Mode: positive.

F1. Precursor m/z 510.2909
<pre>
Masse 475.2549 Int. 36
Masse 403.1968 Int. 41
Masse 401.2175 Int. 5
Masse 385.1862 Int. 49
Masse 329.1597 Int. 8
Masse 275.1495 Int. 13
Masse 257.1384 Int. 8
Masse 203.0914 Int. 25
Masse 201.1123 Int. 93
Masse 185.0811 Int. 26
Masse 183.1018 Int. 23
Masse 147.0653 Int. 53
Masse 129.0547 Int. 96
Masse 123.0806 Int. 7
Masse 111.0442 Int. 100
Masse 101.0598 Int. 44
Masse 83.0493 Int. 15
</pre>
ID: Likely formula C23H40O11 ([M+NH4]+, ion C23H44NO11+). (p = 0.99). tR 7.0 min.
Assigned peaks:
475.2549: C23H39O10+
401.2175: C20H33O8+
275.1495: C13H23O6+
257.1384: C13H21O5+
203.0914: C9H15O5+
201.1123: C10H17O4+
185.0811: C9H13O4+
183.1018: C10H15O3+
147.0653: C6H11O4+
123.0806: C8H11O+
111.0442: C6H7O2+
101.0598: C5H9O2+
83.0493: C5H7O+

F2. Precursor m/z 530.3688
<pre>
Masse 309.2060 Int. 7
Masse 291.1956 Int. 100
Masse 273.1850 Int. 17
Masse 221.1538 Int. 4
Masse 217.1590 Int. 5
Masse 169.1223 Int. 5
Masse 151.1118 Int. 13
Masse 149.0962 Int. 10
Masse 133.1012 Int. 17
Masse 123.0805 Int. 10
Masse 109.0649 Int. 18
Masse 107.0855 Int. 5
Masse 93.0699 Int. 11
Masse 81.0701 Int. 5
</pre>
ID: Likely formula C28H48O8 ([M+NH4]+, ion C28H52NO8+). (p = 0.98). tR 8.7 min.
Assigned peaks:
309.2060: C18H29O4+
291.1956: C18H27O3+
273.1850: C18H25O2+
221.1538: C14H21O2+
217.1590: C15H21O+
169.1223: C10H17O2+
151.1118: C10H15O+
149.0962: C10H13O+
133.1012: C10H13+
123.0805: C8H11O+
109.0649: C7H9O+
107.0855: C8H11+
93.0699: C7H9+
81.0701: C6H9+

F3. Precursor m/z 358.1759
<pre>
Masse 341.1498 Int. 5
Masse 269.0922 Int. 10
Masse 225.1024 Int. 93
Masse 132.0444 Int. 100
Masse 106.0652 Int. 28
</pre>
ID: Best ion formula, uncertain: C19H24N3O4+. (p = 0.64). tR 8.2 min.
Assigned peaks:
341.1498: C19H21N2O4+
269.0922: C15H13N2O3+
225.1024: C14H13N2O+
132.0444: C8H6NO+
106.0652: C7H8N+
Structure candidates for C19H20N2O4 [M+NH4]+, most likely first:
O=C=Nc1ccc(Cc2ccc(NC(=O)OCCCCO)cc2)cc1 (in silico) 12%
CCOCCOC(=O)Nc1ccc(Cc2ccc(N=C=O)cc2)cc1 4%
none of these 84%

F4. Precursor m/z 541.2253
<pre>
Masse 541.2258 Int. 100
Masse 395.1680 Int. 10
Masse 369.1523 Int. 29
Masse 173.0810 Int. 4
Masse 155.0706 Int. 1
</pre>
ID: Likely formula C24H38O12 ([M+Na]+, ion C24H38NaO12+). Class: Carboxylic acids and derivatives. (p = 1.00). tR 8.1 min.
Assigned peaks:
541.2258: precursor
395.1680: C18H28NaO8+
369.1523: C16H26NaO8+
173.0810: C8H13O4+
155.0706: C8H11O3+
Structure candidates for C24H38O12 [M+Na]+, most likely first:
O=C(O)CCCCC(=O)OCCOC(=O)CCCCCCC(=O)OCCOC(=O)CCCCC(=O)O (in silico) 15%
none of these 85%

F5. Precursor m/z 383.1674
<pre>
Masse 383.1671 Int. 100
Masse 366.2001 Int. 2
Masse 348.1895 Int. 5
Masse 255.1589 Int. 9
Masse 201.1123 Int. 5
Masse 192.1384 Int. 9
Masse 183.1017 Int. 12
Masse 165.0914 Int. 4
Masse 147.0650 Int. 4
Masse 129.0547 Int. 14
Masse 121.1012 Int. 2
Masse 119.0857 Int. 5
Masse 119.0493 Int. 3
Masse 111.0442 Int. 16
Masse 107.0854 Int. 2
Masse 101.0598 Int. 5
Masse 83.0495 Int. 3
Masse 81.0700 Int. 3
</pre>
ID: Likely formula C17H28O8 ([M+Na]+, ion C17H28NaO8+). Class: Carboxylic acids and derivatives. Another ion of the same compound would help confirm this. (p = 0.93). tR 8.2 min.
Assigned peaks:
383.1671: precursor
255.1589: C14H23O4+
201.1123: C10H17O4+
183.1017: C10H15O3+
165.0914: C10H13O2+
147.0650: C6H11O4+
121.1012: C9H13+
119.0857: C9H11+
119.0493: C8H7O+
111.0442: C6H7O2+
107.0854: C8H11+
101.0598: C5H9O2+
83.0495: C5H7O+
81.0700: C6H9+

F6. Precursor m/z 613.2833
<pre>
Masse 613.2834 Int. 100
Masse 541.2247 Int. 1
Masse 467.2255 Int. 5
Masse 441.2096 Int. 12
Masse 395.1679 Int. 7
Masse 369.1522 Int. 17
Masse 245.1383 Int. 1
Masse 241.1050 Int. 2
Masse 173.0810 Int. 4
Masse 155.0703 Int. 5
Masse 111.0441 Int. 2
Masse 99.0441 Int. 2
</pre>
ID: Likely formula C28H46O13 ([M+Na]+, ion C28H46NaO13+). (p = 0.90). tR 8.7 min.
Assigned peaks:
613.2834: precursor
541.2247: C24H38NaO12+
467.2255: C22H36NaO9+
441.2096: C20H34NaO9+
395.1679: C18H28NaO8+
369.1522: C16H26NaO8+
245.1383: C12H21O5+
241.1050: C10H18NaO5+
173.0810: C8H13O4+
155.0703: C8H11O3+
111.0441: C6H7O2+
99.0441: C5H7O2+

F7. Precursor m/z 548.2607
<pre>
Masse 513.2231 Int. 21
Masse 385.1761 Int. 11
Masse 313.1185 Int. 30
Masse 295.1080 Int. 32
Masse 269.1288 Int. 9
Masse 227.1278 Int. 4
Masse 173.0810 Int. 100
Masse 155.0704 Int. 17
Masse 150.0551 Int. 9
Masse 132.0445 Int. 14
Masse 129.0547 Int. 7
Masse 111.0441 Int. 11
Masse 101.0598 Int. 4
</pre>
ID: Likely formula C27H34N2O9 ([M+NH4]+, ion C27H38N3O9+). (p = 0.97). tR 8.4 min.
Assigned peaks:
513.2231: C27H33N2O8+
385.1761: C21H25N2O5+
313.1185: C17H17N2O4+
295.1080: C17H15N2O3+
269.1288: C16H17N2O2+
227.1278: C12H19O4+
173.0810: C8H13O4+
155.0704: C8H11O3+
150.0551: C8H8NO2+
132.0445: C8H6NO+
111.0441: C6H7O2+
101.0598: C5H9O2+

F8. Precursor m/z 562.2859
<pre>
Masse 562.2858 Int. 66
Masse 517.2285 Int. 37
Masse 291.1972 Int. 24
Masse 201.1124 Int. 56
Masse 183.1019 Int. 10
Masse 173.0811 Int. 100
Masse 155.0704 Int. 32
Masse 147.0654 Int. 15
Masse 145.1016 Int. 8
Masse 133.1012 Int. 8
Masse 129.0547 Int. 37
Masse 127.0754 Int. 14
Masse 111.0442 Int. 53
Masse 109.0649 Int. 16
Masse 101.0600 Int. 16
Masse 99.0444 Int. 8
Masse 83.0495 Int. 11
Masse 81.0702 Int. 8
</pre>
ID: Best ion formula, uncertain: C26H44NO12+. (p = 0.77). tR 9.2 min.
Assigned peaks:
562.2858: precursor
517.2285: C24H37O12+
201.1124: C10H17O4+
183.1019: C10H15O3+
173.0811: C8H13O4+
155.0704: C8H11O3+
147.0654: C6H11O4+
145.1016: C11H13+
133.1012: C10H13+
127.0754: C7H11O2+
111.0442: C6H7O2+
109.0649: C7H9O+
101.0600: C5H9O2+
99.0444: C5H7O2+
83.0495: C5H7O+
81.0702: C6H9+

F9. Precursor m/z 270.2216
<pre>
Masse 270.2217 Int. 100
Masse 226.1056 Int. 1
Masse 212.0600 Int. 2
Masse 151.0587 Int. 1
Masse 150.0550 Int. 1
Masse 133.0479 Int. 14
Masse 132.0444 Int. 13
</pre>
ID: No annotation. tR 8.1 min.

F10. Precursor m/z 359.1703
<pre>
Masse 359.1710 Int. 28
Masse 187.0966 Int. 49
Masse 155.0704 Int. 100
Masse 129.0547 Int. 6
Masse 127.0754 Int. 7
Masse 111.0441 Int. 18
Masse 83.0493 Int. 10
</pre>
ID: Best ion formula, uncertain: C17H27O8+. (p = 0.86). tR 7.0 min.
Assigned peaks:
359.1710: precursor
187.0966: C9H15O4+
155.0704: C8H11O3+
127.0754: C7H11O2+
111.0441: C6H7O2+
83.0493: C5H7O+

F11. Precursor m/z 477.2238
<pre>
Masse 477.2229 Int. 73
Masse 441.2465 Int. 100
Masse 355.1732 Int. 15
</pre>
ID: No confident match or formula. tR 6.3 min.

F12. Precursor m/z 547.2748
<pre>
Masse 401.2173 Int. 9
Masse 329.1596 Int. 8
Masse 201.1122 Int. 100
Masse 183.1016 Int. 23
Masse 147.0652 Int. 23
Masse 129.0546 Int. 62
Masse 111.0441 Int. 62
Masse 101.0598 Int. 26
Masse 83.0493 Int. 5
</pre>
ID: Likely formula C26H42O12 ([M+H]+, ion C26H43O12+). Class: Carboxylic acids and derivatives. (p = 0.86). tR 8.9 min.
Assigned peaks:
401.2173: C20H33O8+
329.1596: C16H25O7+
201.1122: C10H17O4+
183.1016: C10H15O3+
147.0652: C6H11O4+
111.0441: C6H7O2+
101.0598: C5H9O2+
83.0493: C5H7O+
Structure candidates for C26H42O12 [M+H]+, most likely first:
O=C(O)CCCCC(=O)OCCCCOC(=O)CCCCC(=O)OCCCCOC(=O)CCCCC(=O)O (in silico) 16%
none of these 84%

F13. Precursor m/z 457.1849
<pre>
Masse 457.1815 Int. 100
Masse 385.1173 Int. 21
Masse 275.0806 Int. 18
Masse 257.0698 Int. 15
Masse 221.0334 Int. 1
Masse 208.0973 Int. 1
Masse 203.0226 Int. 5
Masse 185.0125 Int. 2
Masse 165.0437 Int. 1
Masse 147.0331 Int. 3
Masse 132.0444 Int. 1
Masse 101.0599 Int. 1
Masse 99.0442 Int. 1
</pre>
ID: No confident match or formula. tR 7.4 min.

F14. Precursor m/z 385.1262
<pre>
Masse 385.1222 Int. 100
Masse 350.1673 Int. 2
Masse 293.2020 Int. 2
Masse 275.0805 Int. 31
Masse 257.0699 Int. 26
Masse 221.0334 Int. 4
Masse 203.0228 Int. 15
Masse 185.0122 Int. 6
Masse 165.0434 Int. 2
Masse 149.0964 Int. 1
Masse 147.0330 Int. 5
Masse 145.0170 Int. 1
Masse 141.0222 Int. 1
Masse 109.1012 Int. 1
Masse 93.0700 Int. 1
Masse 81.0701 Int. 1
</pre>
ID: Not annotated. tR 6.6 min.

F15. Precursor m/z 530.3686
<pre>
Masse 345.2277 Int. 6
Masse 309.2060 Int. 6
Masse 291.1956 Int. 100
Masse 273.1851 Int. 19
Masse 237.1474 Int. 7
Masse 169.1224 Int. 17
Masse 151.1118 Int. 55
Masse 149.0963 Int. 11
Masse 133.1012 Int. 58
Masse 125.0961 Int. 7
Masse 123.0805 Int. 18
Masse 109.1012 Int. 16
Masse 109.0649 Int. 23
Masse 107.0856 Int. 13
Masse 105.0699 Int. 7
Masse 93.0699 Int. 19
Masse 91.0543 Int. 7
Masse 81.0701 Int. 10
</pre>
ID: Likely formula C28H48O8 ([M+NH4]+, ion C28H52NO8+). (p = 0.98). tR 9.1 min.
Assigned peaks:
345.2277: C18H33O6+
309.2060: C18H29O4+
291.1956: C18H27O3+
273.1851: C18H25O2+
169.1224: C10H17O2+
151.1118: C10H15O+
149.0963: C10H13O+
133.1012: C10H13+
125.0961: C8H13O+
123.0805: C8H11O+
109.1012: C8H13+
109.0649: C7H9O+
107.0856: C8H11+
105.0699: C8H9+
93.0699: C7H9+
91.0543: C7H7+
81.0701: C6H9+

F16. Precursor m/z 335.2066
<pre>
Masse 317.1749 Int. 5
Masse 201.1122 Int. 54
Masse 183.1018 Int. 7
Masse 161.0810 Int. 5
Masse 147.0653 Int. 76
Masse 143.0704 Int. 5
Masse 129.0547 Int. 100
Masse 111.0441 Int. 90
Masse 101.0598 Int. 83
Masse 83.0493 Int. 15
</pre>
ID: Likely formula C16H30O7 ([M+H]+, ion C16H31O7+). (p = 0.95). tR 7.4 min.
Assigned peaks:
201.1122: C10H17O4+
183.1018: C10H15O3+
161.0810: C7H13O4+
147.0653: C6H11O4+
143.0704: C7H11O3+
111.0441: C6H7O2+
101.0598: C5H9O2+
83.0493: C5H7O+

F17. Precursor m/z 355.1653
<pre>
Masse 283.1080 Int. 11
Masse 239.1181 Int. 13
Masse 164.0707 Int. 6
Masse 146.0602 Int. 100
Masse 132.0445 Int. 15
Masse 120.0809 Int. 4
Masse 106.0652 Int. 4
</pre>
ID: Best ion formula, uncertain: C20H23N2O4+. (p = 0.69). tR 8.8 min.
Assigned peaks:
283.1080: C16H15N2O3+
239.1181: C15H15N2O+
164.0707: C9H10NO2+
146.0602: C9H8NO+
132.0445: C8H6NO+
120.0809: C8H10N+
106.0652: C7H8N+

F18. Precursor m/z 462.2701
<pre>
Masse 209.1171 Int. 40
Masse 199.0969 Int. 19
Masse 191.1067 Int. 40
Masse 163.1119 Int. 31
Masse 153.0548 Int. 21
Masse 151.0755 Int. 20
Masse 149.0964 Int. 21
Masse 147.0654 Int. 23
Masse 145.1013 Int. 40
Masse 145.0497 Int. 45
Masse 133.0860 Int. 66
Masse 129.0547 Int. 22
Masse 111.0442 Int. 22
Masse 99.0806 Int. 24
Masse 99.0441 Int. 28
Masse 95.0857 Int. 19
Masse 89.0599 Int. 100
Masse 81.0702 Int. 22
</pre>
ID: Likely formula C22H36O9 ([M+NH4]+, ion C22H40NO9+). (p = 0.93). tR 7.3 min.
Assigned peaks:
209.1171: C12H17O3+
199.0969: C10H15O4+
191.1067: C12H15O2+
163.1119: C11H15O+
153.0548: C8H9O3+
151.0755: C9H11O2+
149.0964: C10H13O+
147.0654: C6H11O4+
145.1013: C11H13+
145.0497: C6H9O4+
133.0860: C6H13O3+
111.0442: C6H7O2+
99.0806: C6H11O+
99.0441: C5H7O2+
95.0857: C7H11+
89.0599: C4H9O2+
81.0702: C6H9+

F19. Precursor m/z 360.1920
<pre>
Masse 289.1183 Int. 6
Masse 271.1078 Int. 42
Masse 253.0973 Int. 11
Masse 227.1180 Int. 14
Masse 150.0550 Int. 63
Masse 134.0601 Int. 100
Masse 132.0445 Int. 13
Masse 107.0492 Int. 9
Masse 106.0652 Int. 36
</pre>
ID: Best ion formula, uncertain: C19H26N3O4+. (p = 0.62). tR 7.1 min.
Assigned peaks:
289.1183: C15H17N2O4+
271.1078: C15H15N2O3+
227.1180: C14H15N2O+
150.0550: C8H8NO2+
134.0601: C8H8NO+
132.0445: C8H6NO+
107.0492: C7H7O+
106.0652: C7H8N+
Structure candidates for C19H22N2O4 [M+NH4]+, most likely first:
CC(C)(CO)OC(=O)Nc1ccc(Cc2ccc(NC=O)cc2)cc1 (in silico) 12%
none of these 88%

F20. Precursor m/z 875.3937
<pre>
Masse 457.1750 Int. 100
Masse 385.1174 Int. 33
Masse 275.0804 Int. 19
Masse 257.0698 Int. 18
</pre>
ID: No annotation. tR 7.5 min.

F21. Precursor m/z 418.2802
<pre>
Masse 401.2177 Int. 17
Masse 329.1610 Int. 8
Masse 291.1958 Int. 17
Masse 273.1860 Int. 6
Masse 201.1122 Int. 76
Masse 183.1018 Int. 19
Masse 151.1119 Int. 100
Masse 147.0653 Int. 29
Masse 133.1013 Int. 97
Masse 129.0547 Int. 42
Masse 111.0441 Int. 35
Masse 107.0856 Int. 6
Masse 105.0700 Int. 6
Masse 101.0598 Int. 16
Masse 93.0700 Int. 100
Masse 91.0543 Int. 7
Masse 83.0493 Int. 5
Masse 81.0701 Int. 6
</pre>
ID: Likely formula C21H36O7 ([M+NH4]+, ion C21H40NO7+). (p = 0.92). tR 9.3 min.
Assigned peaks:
291.1958: C18H27O3+
273.1860: C18H25O2+
201.1122: C10H17O4+
183.1018: C10H15O3+
151.1119: C10H15O+
147.0653: C6H11O4+
133.1013: C10H13+
111.0441: C6H7O2+
107.0856: C8H11+
105.0700: C8H9+
101.0598: C5H9O2+
93.0700: C7H9+
91.0543: C7H7+
83.0493: C5H7O+
81.0701: C6H9+

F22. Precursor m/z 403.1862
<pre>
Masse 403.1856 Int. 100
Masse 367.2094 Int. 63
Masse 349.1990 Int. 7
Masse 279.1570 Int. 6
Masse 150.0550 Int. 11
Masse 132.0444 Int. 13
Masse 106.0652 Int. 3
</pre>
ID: No confident match or formula. tR 7.1 min.

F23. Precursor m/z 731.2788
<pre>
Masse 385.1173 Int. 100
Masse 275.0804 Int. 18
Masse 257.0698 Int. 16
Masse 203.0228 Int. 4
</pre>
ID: No confident match or formula. tR 6.7 min.

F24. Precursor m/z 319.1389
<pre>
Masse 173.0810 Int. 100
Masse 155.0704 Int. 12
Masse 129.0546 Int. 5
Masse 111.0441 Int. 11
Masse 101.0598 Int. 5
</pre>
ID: Ion formula C14H23O8+; adduct and structure open. (p = 1.00). tR 6.5 min.
Assigned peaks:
173.0810: C8H13O4+
155.0704: C8H11O3+
111.0441: C6H7O2+
101.0598: C5H9O2+

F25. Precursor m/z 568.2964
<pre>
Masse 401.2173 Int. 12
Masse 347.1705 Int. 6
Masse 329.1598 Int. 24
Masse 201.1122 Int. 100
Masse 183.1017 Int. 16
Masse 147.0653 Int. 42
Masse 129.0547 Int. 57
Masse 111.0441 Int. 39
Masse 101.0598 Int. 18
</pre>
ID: Likely formula C25H42O13 ([M+NH4]+, ion C25H46NO13+). (p = 0.97). tR 6.9 min.
Assigned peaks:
401.2173: C20H33O8+
347.1705: C16H27O8+
329.1598: C16H25O7+
201.1122: C10H17O4+
183.1017: C10H15O3+
147.0653: C6H11O4+
111.0441: C6H7O2+
101.0598: C5H9O2+

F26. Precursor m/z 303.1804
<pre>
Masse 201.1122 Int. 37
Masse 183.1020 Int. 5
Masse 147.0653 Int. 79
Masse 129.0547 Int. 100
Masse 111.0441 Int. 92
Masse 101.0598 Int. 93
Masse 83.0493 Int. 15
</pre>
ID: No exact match. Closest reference: dibutyladipate, CCCCOC(=O)CCCCC(=O)OCCCC ([M+H]+ 259.1904), shifted by +43.9898 (+CO2). That gives C15H26O6 ([M+H]+). Likely change: a carboxyl group added. The link is tentative. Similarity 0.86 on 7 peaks. tR 7.4 min.
Assigned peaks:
201.1122: C10H17O4+
147.0653: C6H11O4+
111.0441: C6H7O2+
101.0598: C5H9O2+
83.0493: C5H7O+

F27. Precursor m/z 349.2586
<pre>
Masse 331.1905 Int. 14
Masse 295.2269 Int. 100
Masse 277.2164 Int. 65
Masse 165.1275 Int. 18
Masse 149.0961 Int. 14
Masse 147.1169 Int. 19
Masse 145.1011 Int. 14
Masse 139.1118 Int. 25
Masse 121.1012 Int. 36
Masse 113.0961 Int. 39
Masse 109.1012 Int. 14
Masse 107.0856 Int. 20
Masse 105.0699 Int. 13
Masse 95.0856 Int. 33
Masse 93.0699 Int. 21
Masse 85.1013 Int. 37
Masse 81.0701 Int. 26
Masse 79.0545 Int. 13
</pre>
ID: Likely formula C18H36O6 ([M+H]+, ion C18H37O6+). (p = 0.96). tR 7.2 min.
Assigned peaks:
295.2269: C18H31O3+
277.2164: C18H29O2+
165.1275: C11H17O+
149.0961: C10H13O+
147.1169: C11H15+
145.1011: C11H13+
139.1118: C9H15O+
121.1012: C9H13+
113.0961: C7H13O+
109.1012: C8H13+
107.0856: C8H11+
105.0699: C8H9+
95.0856: C7H11+
93.0699: C7H9+
85.1013: C6H13+
81.0701: C6H9+
79.0545: C6H7+
Structure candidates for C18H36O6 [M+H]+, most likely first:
9,10,12,13-Tetrahydroxyoctadecanoic acid, CCCCCC(O)C(O)CC(O)C(O)CCCCCCCC(=O)O 34%
Tetrasclerol E, CCCC(O)C(O)CCC(O)C(O)CCCCCCCCC(=O)O 6%
none of these 60%

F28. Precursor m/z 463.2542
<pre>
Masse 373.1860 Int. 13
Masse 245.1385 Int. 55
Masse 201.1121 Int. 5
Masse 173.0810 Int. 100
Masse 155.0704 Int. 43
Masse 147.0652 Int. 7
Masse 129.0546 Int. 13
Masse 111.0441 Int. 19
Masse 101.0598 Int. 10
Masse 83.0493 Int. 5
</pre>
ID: Likely formula C22H38O10 ([M+H]+, ion C22H39O10+). (p = 0.85). tR 7.3 min.
Assigned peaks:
373.1860: C18H29O8+
245.1385: C12H21O5+
201.1121: C10H17O4+
173.0810: C8H13O4+
155.0704: C8H11O3+
147.0652: C6H11O4+
111.0441: C6H7O2+
101.0598: C5H9O2+
83.0493: C5H7O+

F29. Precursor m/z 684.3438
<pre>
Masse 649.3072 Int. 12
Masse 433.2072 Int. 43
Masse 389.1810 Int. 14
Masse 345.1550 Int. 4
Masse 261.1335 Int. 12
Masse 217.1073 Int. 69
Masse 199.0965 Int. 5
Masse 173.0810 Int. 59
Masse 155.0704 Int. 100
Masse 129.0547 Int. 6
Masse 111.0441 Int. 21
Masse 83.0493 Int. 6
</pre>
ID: Likely formula C30H50O16 ([M+NH4]+, ion C30H54NO16+). Class: Carboxylic acids and derivatives. (p = 0.96). tR 7.6 min.
Assigned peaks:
649.3072: C30H49O15+
433.2072: C20H33O10+
389.1810: C18H29O9+
345.1550: C16H25O8+
261.1335: C12H21O6+
217.1073: C10H17O5+
199.0965: C10H15O4+
173.0810: C8H13O4+
155.0704: C8H11O3+
111.0441: C6H7O2+
83.0493: C5H7O+

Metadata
Source given for the study: environmental samples
Mass spectrometer: Q Exactive
Study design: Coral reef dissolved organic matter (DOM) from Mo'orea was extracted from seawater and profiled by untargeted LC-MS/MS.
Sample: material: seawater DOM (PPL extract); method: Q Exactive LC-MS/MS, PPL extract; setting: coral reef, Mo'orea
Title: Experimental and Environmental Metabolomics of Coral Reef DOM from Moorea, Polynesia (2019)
